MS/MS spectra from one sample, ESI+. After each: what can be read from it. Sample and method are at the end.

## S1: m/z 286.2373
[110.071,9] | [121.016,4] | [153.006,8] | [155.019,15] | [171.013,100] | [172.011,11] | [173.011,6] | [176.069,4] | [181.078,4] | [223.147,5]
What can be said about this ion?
Not annotated. Retention time: 8.8 min.

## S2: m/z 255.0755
[154.065,6] C11H8N+ (C3H3NO3 lost) | [181.076,70] C12H9N2+ (C2H2O3 lost) | [182.060,6] C12H8NO+ (C2H3NO2 lost) | [182.081,5] | [209.071,28] C13H9N2O+ (CH2O2 lost) | [210.074,5] | [227.081,100] C13H11N2O2+ (CO lost) | [228.084,21] | [229.079,3] | [255.075,7] C14H11N2O3+ (precursor)
Best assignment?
Likely formula C14H10N2O3 ([M+H]+, ion C14H11N2O3+). Estimated probability 0.99. Retention time: 7.0 min.
Chance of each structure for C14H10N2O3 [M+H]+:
- 9H-Pyrido(3,4-b)indole-3-carboxylic acid, 1-acetyl-, CC(=O)c1nc(C(=O)O)cc2c1[nH]c1ccccc12, p=15%
- O=C(O)c1cc2c([nH]c3ccccc32)c(C=CO)n1 (in silico), p=10%
- none of these, p=75%

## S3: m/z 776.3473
[136.074,14] C6H8N4+• | [159.076,17] C6H11N2O3+ | [203.103,100] C8H15N2O4+ | [204.104,10] | [225.123,14] C11H17N2O3+ | [340.151,15] | [366.169,22] | [383.191,28] C16H31O10+ | [411.186,75] | [412.186,20] C22H26N3O5+
Annotation?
Likely formula C35H49N7O13 ([M+H]+, ion C35H50N7O13+). Likely class: Polypeptides. Estimated probability 0.93. Retention time: 7.0 min.
Chance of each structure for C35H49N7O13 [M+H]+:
- CC(C)CC(NC(=O)C1CCC(=O)N1)C(=O)NC(CC(=O)O)C(=O)NC(C)C(=O)NC(Cc1ccc(O)cc1)C(=O)N1CCCC1C(=O)NC(CO)C(=O)O (in silico), p=10%
- none of these, p=90%

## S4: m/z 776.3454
[136.075,19] C8H10NO+ | [159.076,20] C6H11N2O3+ | [203.102,100] C8H15N2O4+ | [225.123,13] C11H17N2O3+ | [340.150,13] C15H22N3O6+ | [366.167,16] | [383.192,28] | [411.186,70] | [412.189,13] | [574.249,10]
Identity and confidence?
Likely formula C35H49N7O13 ([M+H]+, ion C35H50N7O13+). Likely class: Polypeptides. Estimated probability 0.95. Retention time: 7.1 min.
Chance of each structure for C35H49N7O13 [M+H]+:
- CC(C)CC(NC(=O)C1CCC(=O)N1)C(=O)NC(CC(=O)O)C(=O)NC(C)C(=O)NC(Cc1ccc(O)cc1)C(=O)N1CCCC1C(=O)NC(CO)C(=O)O (in silico), p=10%
- none of these, p=90%

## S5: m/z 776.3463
[136.076,17] C8H10NO+ | [159.077,19] C6H11N2O3+ | [197.129,13] C10H17N2O2+ | [203.102,100] C8H15N2O4+ | [225.123,17] C11H17N2O3+ | [340.150,16] C15H22N3O6+ | [366.167,18] | [383.193,27] C17H27N4O6+ | [411.186,75] | [412.189,16]
Annotation?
Likely formula C35H49N7O13 ([M+H]+, ion C35H50N7O13+). Likely class: Polypeptides. Estimated probability 0.95. Retention time: 7.1 min.
Chance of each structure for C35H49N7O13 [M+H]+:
- CC(C)CC(NC(=O)C1CCC(=O)N1)C(=O)NC(CC(=O)O)C(=O)NC(C)C(=O)NC(Cc1ccc(O)cc1)C(=O)N1CCCC1C(=O)NC(CO)C(=O)O (in silico), p=10%
- none of these, p=90%

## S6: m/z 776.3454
[136.075,31] C6H8N4+• | [159.076,12] C6H11N2O3+ | [197.126,15] | [203.103,100] C8H15N2O4+ | [225.122,21] C11H17N2O3+ | [340.148,17] | [383.197,25] | [411.187,85] | [412.190,15] | [546.254,13]
What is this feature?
Likely formula C35H49N7O13 ([M+H]+, ion C35H50N7O13+). Likely class: Polypeptides. Estimated probability 0.92. Retention time: 7.8 min.
Chance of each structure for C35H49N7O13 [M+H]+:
- CC(C)CC(NC(=O)C1CCC(=O)N1)C(=O)NC(CC(=O)O)C(=O)NC(C)C(=O)NC(Cc1ccc(O)cc1)C(=O)N1CCCC1C(=O)NC(CO)C(=O)O (in silico), p=10%
- none of these, p=90%

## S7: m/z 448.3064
[133.066,58] C9H9O+ | [158.082,45] C7H12NO3+ | [159.115,64] | [199.149,54] | [215.178,46] | [319.242,52] C24H31+ (C2H11NO5 lost) | [337.252,100] C24H33O+ (C2H9NO4 lost) | [339.271,41] | [355.263,76] C24H35O2+ (C2H7NO3 lost) | [430.295,69] C26H40NO4+ (H2O lost)
Identity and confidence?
The ion is C26H42NO5+. Likely class: Steroids and steroid derivatives. Estimated probability 0.94. Retention time: 7.5 min.

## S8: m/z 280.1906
[150.091,4] C9H12NO+ (C7H14O2 lost) | [195.088,12] C10H13NO3+• | [219.055,3] | [224.128,100] C12H18NO3+ (C4H8 lost) | [225.133,20] | [251.082,8] | [280.191,45] C16H26NO3+ (precursor)
Annotation?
Likely formula C16H25NO3 ([M+H]+, ion C16H26NO3+). Estimated probability 0.95. Retention time: 8.7 min.

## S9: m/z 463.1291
[177.092,24] | [223.067,44] | [225.044,66] | [226.040,19] | [227.039,13] | [281.054,9] C16H10FN2S+ (C7H12F2O3 lost) | [299.063,100] | [300.064,27] | [301.062,17] C13H12F3N2OS+ (C10H10O2 lost) | [303.023,8] C14H8FN2O3S+ (C9H14F2 lost)
Which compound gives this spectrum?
The ion is C23H22F3N2O3S+. Estimated probability 0.92. Retention time: 9.2 min.

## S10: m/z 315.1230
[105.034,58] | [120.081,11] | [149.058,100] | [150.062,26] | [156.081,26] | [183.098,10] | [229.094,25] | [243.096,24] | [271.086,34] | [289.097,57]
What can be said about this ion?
Not annotated. Retention time: 8.0 min.

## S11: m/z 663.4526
[383.141,8] C22H24O4P+ | [439.203,33] C26H32O4P+ | [440.208,11] | [495.266,100] C30H40O4P+ (C12H24 lost) | [496.269,35] | [551.328,58] C34H48O4P+ (C8H16 lost) | [552.333,19] | [607.390,20] C38H56O4P+ (C4H8 lost) | [608.392,9] | [663.457,7] C42H64O4P+ (precursor)
Which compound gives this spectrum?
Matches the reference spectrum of Tris(2,4-di-tert-butylphenyl)phosphate. Formula C42H63O4P, ion [M+H]+, structure CC(C)(C)c1ccc(OP(=O)(Oc2ccc(C(C)(C)C)cc2C(C)(C)C)Oc2ccc(C(C)(C)C)cc2C(C)(C)C)c(C(C)(C)C)c1. Retention time: 9.7 min.

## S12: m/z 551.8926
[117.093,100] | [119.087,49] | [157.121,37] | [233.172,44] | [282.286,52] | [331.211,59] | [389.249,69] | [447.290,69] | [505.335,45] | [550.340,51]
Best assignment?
No confident match or formula. Retention time: 9.5 min.

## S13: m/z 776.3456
[136.076,18] C8H10NO+ | [159.077,20] | [197.128,9] | [203.103,100] C8H15N2O4+ | [225.123,15] C11H17N2O3+ | [340.150,15] C15H22N3O6+ | [366.166,15] | [383.192,27] | [411.186,73] | [412.189,17]
Best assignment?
Likely formula C35H49N7O13 ([M+H]+, ion C35H50N7O13+). Estimated probability 0.94. Retention time: 7.1 min.
Chance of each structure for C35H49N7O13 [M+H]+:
- CC(C)CC(NC(=O)C1CCC(=O)N1)C(=O)NC(CC(=O)O)C(=O)NC(C)C(=O)NC(Cc1ccc(O)cc1)C(=O)N1CCCC1C(=O)NC(CO)C(=O)O (in silico), p=10%
- none of these, p=90%

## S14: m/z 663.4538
[383.140,8] C22H24O4P+ | [439.203,41] C26H32O4P+ | [440.208,10] | [495.266,100] C30H40O4P+ (C12H24 lost) | [496.269,31] | [551.328,49] C34H48O4P+ (C8H16 lost) | [552.333,19] | [607.391,22] C38H56O4P+ (C4H8 lost) | [608.393,9] | [663.452,6] C42H64O4P+ (precursor)
Best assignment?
Neutral formula C42H63O4P ([M+H]+); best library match Tris(2,4-di-tert-butylphenyl)phosphate, SMILES CC(C)(C)c1ccc(OP(=O)(Oc2ccc(C(C)(C)C)cc2C(C)(C)C)Oc2ccc(C(C)(C)C)cc2C(C)(C)C)c(C(C)(C)C)c1. Compound class: Organic acids and derivatives / Organic phosphoric acids and derivatives. Retention time: 9.7 min.

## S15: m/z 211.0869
[166.065,5] C12H8N+ (CH3NO lost) | [167.061,16] C11H7N2+ (C2H4O lost) | [168.066,6] | [169.076,89] C11H9N2+ (C2H2O lost) | [170.080,11] | [185.071,12] C11H9N2O+ (C2H2 lost) | [192.067,6] | [193.076,89] C13H9N2+ (H2O lost) | [194.080,9] | [211.086,100] C13H11N2O+ (precursor)
What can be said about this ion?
Level 2: 1-acetyl beta carboline | C13H10N2O | [M+H]+ | [nH]1c2ccccc2c2ccnc(C(C)=O)c12. Retention time: 7.3 min.

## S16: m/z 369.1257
[165.070,29] C13H9+ | [166.078,43] C13H10+• | [167.082,8] | [179.087,6] | [181.102,12] C14H13+ (C7H9O4P lost) | [243.059,13] | [256.123,12] | [261.067,44] C14H14O3P+ (C7H8O lost) | [279.076,16] | [369.125,100] C21H22O4P+ (precursor)
What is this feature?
Neutral formula C21H21O4P ([M+H]+); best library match Tris(4-methylphenyl) phosphate, SMILES Cc1ccc(OP(=O)(Oc2ccc(C)cc2)Oc2ccc(C)cc2)cc1. Ambiguous: Tri-m-Tolyl Phosphate (Cc1cccc(OP(=O)(Oc2cccc(C)c2)Oc2cccc(C)c2)c1) fits too. Retention time: 9.0 min.

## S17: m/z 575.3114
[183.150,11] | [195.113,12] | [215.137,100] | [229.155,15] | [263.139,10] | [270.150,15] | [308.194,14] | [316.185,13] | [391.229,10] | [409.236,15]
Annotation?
No annotation. Retention time: 7.9 min.

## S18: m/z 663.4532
[383.142,11] C22H24O4P+ | [439.203,38] C26H32O4P+ | [440.207,11] | [495.267,100] C30H40O4P+ (C12H24 lost) | [496.271,30] | [497.272,6] | [551.331,49] | [552.336,19] | [607.393,18] C38H56O4P+ (C4H8 lost) | [608.397,9]
Best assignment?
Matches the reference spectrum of Tris(2,4-di-tert-butylphenyl)phosphate. Formula C42H63O4P, ion [M+H]+, structure CC(C)(C)c1ccc(OP(=O)(Oc2ccc(C(C)(C)C)cc2C(C)(C)C)Oc2ccc(C(C)(C)C)cc2C(C)(C)C)c(C(C)(C)C)c1. Retention time: 9.7 min.

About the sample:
Organism or sample type: Cutibacterium acnes
Instrument: maXis
Preparation in this study: XAD16 resin extracted with methanol, freeze-dried and resuspended; UPLC (Kinetex C18 50x2.1 mm) with maXis Q-TOF, ESI positive, MS/MS.
Sample: material: culture XAD16 extract; setting: anaerobic; strain: KPA171202; treatment: monoculture; extract: methanol-water (4:1); medium: BHI with XAD16; method: C18 reversed phase, maXis Q-TOF, ESI positive
Dataset: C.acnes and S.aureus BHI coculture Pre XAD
